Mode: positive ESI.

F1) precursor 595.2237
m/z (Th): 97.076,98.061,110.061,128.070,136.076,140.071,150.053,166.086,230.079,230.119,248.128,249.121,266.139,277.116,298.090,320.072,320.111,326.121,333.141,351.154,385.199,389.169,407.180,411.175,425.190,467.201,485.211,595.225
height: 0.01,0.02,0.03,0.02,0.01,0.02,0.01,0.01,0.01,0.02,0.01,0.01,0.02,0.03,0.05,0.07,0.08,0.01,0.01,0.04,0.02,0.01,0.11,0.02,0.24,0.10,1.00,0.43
ion: -,-,-,-,-,-,-,-,-,-,-,-,-,-,C14H14F2NO4+,-,C17H16F2NO3+,-,-,-,-,-,-,-,-,-,-,C32H33F2N2O7+ precursor
Interpretation: Ion C32H33F2N2O7+; neutral C32H32F2N2O7, RDBE 17; structure open. tR 0.9 min.

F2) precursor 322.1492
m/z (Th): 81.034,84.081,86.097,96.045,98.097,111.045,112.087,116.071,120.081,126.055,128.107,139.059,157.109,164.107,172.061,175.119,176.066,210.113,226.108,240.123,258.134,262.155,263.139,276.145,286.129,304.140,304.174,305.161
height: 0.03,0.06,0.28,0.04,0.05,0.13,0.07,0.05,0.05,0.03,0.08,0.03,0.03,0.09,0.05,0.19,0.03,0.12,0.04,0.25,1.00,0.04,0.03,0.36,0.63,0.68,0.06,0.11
ion: -,C5H10N+,C5H12N+,-,C6H12N+,C6H7O2+,-,C5H10NO2+,C8H10N+,-,C7H14NO+,-,-,C10H14NO+,C7H10NO4+,-,-,C11H16NO3+,-,C12H18NO4+,C12H20NO5+,-,-,C12H22NO6+,C13H20NO6+,C13H22NO7+,-,-
Interpretation: Likely formula C13H23NO8 ([M+H]+, ion C13H24NO8+). Class: Carboxylic acids and derivatives. Confidence 0.98. tR 0.9 min.

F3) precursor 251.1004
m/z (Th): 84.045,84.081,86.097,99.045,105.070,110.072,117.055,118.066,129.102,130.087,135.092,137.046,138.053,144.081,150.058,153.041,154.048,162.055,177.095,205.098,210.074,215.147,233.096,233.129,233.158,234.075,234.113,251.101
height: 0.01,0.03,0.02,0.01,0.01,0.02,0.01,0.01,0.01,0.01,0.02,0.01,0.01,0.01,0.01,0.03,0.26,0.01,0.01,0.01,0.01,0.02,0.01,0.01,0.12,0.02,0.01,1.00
ion: -,C5H10N+,C5H12N+,C5H7O2+,C8H9+,-,-,-,-,C6H12NO2+,C8H11N2+,-,-,-,-,-,C5H9NNaO3+,-,-,-,-,-,-,-,-,C10H13NNaO4+,-,C10H16N2NaO4+ precursor
Interpretation: Composition C10H16N2NaO4+; not identified further. Another ion of the same compound would help confirm this. Confidence 0.93. tR 1.0 min.

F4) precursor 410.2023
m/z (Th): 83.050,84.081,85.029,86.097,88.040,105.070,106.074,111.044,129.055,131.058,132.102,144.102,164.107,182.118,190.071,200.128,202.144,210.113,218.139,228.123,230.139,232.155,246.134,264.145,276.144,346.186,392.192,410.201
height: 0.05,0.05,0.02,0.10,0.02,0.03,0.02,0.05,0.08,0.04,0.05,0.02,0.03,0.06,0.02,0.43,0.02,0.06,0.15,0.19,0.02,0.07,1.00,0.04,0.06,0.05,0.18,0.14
ion: C5H7O+,C5H10N+,-,C5H12N+,-,-,-,C6H7O2+,C6H9O3+,-,C6H14NO2+,-,-,C10H16NO2+,-,C10H18NO3+,-,C11H16NO3+,C10H20NO4+,C11H18NO4+,-,C11H22NO4+,C11H20NO5+,-,C12H22NO6+,C16H28NO7+,C17H30NO9+,C17H32NO10+ precursor
Interpretation: Composition C17H32NO10+; not identified further. Confidence 0.99. tR 1.0 min.

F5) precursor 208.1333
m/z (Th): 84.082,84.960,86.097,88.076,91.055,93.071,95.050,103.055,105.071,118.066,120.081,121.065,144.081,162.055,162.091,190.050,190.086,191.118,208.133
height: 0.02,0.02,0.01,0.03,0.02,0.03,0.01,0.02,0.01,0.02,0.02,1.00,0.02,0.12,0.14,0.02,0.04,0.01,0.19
ion: -,-,-,-,-,-,-,-,-,-,-,C8H9O+,-,-,C10H12NO+,-,-,-,C12H18NO2+ precursor
Interpretation: Composition C12H18NO2+; not identified further. Confidence 1.00. tR 1.0 min.

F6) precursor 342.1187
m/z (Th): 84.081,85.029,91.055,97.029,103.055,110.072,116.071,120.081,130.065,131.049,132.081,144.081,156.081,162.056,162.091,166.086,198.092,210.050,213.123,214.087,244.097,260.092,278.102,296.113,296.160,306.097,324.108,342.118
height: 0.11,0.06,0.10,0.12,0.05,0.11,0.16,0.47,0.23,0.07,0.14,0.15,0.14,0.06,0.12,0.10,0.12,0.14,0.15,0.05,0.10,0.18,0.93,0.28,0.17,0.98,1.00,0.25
ion: -,C4H5O2+,C7H7+,C5H5O2+,C8H7+,-,-,C8H10N+,C9H8N+,C9H7O+,C9H10N+,C10H10N+,C11H10N+,-,C10H12NO+,C9H12NO2+,C13H12NO+,-,-,C13H12NO2+,C14H14NO3+,C14H14NO4+,C14H16NO5+,C14H18NO6+,-,C15H16NO6+,C15H18NO7+,C15H20NO8+ precursor
Interpretation: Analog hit: a known compound | O=CC(NC(Cc1ccccc1)C(=O)O)C(O)C(O)C(O)CO | [M+H]+ | delta +13.9793 | +O -H2. Ion C15H20NO8+, neutral C15H19NO8. The scaffold is a hypothesis. tR 1.0 min.

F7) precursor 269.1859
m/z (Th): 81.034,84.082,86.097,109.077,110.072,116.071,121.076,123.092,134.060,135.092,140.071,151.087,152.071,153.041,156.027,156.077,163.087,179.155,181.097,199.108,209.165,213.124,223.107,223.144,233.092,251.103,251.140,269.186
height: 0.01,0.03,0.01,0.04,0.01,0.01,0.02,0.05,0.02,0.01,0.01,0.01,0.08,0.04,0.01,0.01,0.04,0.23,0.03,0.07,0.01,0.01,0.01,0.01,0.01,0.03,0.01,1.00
ion: C5H5O+,C5H10N+,C5H12N+,C6H9N2+,-,C5H10NO2+,C7H9N2+,C7H11N2+,C8H8NO+,C8H11N2+,C7H10NO2+,C8H11N2O+,C8H10NO2+,-,-,-,-,C11H19N2+,C9H13N2O2+,C9H15N2O3+,C12H21N2O+,C10H17N2O3+,-,C12H19N2O2+,-,-,-,C14H25N2O3+ precursor
Interpretation: Formula C14H24N2O3 ([M+H]+), rings plus double bonds: 4. No structure assigned. tR 1.1 min.

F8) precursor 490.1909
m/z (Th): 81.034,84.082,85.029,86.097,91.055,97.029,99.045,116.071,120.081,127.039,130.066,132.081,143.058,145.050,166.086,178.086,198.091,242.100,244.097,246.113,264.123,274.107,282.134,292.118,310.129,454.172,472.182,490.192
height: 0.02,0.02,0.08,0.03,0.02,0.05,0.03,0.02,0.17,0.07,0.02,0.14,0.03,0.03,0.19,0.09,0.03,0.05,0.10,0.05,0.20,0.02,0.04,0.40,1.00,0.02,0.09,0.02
ion: -,-,C4H5O2+,-,-,C5H5O2+,-,-,C8H10N+,C6H7O3+,-,C9H10N+,-,-,C9H12NO2+,C10H12NO2+,-,-,C14H14NO3+,C14H16NO3+,C14H18NO4+,-,-,C15H18NO5+,C15H20NO6+,-,C21H30NO11+,C21H32NO12+ precursor
Interpretation: Likely formula C21H31NO12 ([M+H]+, ion C21H32NO12+). Class: Carboxylic acids and derivatives. Confidence 0.97. tR 1.1 min.
Candidates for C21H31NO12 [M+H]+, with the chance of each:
  O=C(O)C(Cc1ccccc1)NCC1(O)OCC(O)C(OC2OC(CO)C(O)C(O)C2O)C1O (24%)
  O=C(O)C(Cc1ccccc1)NCC1(O)OC(CO)C(OC2OC(CO)C(O)C(O)C2O)C1O (in silico) (6%)
  not listed (70%)

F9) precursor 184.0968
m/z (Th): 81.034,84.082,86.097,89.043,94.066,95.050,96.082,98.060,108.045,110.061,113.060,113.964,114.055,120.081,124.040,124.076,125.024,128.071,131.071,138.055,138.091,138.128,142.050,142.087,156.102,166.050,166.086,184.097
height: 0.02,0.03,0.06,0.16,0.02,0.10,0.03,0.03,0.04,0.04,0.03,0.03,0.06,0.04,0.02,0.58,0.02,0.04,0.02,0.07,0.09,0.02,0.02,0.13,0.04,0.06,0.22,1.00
ion: -,C5H10N+,C5H12N+,-,-,C6H7O+,C6H10N+,C5H8NO+,C6H6NO+,C6H8NO+,C6H9O2+,-,C5H8NO2+,C8H10N+,-,C7H10NO+,-,C6H10NO2+,-,C7H8NO2+,C8H12NO+,-,-,C7H12NO2+,C8H14NO2+,-,C9H12NO2+,C9H14NO3+ precursor
Interpretation: Composition C9H14NO3+; not identified further. Confidence 0.99. tR 1.3 min.

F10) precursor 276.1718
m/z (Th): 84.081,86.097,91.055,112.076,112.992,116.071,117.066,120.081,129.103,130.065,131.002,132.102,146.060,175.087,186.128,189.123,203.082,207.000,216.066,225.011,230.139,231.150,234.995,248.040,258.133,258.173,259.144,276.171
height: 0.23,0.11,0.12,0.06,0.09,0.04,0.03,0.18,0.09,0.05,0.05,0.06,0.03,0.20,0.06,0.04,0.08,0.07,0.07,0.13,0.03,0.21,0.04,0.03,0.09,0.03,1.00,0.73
ion: C5H10N+,C5H12N+,C7H7+,C6H10NO+,-,C5H10NO2+,-,C8H10N+,C6H13N2O+,C9H8N+,-,C6H14NO2+,-,C10H11N2O+,C13H16N+,-,C11H11N2O2+,-,-,-,-,C14H19N2O+,-,-,-,-,C15H19N2O2+,C15H22N3O2+ precursor
Interpretation: Composition C15H22N3O2+; not identified further. Confidence 1.00. tR 1.3 min.
Candidates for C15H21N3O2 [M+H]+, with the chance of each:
  3-(4-aminobutyl)-6-benzylpiperazine-2,5-dione, NCCCCC1NC(=O)C(Cc2ccccc2)NC1=O (41%)
  not listed (59%)

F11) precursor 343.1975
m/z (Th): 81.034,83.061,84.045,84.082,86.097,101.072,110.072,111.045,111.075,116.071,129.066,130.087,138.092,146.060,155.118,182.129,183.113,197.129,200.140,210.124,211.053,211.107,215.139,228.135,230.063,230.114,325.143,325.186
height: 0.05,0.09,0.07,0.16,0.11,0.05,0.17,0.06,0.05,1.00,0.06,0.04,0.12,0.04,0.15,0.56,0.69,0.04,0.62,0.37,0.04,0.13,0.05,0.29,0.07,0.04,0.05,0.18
ion: C5H5O+,C4H7N2+,C4H6NO+,C5H10N+,C5H12N+,C4H9N2O+,C5H8N3+,C6H7O2+,-,C5H10NO2+,C5H9N2O2+,C6H12NO2+,C8H12NO+,-,C8H15N2O+,C9H16N3O+,C9H15N2O2+,C10H17N2O2+,C9H18N3O2+,C10H16N3O2+,-,C10H15N2O3+,C10H19N2O3+,C10H18N3O3+,-,-,-,-
Interpretation: Likely formula C15H26N4O5 ([M+H]+, ion C15H27N4O5+). Confidence 0.97. tR 1.4 min.

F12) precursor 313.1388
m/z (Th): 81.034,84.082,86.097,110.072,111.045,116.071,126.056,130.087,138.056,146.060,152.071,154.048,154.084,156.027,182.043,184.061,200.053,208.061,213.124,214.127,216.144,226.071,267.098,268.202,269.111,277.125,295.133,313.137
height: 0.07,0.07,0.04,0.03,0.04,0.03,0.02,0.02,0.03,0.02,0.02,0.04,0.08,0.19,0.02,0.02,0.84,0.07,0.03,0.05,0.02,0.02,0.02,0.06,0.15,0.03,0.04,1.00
ion: C5H5O+,C5H10N+,C5H12N+,-,C6H7O2+,-,-,-,-,-,-,C5H9NNaO3+,C6H13NNaO2+,C4H7NNaO4+,-,-,C6H11NNaO5+,C10H10NO4+,-,-,-,-,-,-,C10H18N2NaO5+,-,-,C12H22N2NaO6+ precursor
Interpretation: Likely formula C12H22N2O6 ([M+Na]+, ion C12H22N2NaO6+). Class: Carboxylic acids and derivatives. Confidence 0.95. tR 1.4 min.

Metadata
Organism: Mus musculus
MS platform: Q Exactive
Preparation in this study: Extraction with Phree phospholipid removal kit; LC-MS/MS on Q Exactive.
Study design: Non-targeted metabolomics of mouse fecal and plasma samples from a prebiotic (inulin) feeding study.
Run details: material: feces; extract: Phree phospholipid removal kit; treatment: inulin prebiotic
Study: Plasma and Fecal Samples
Tags: metabolomics, plasma
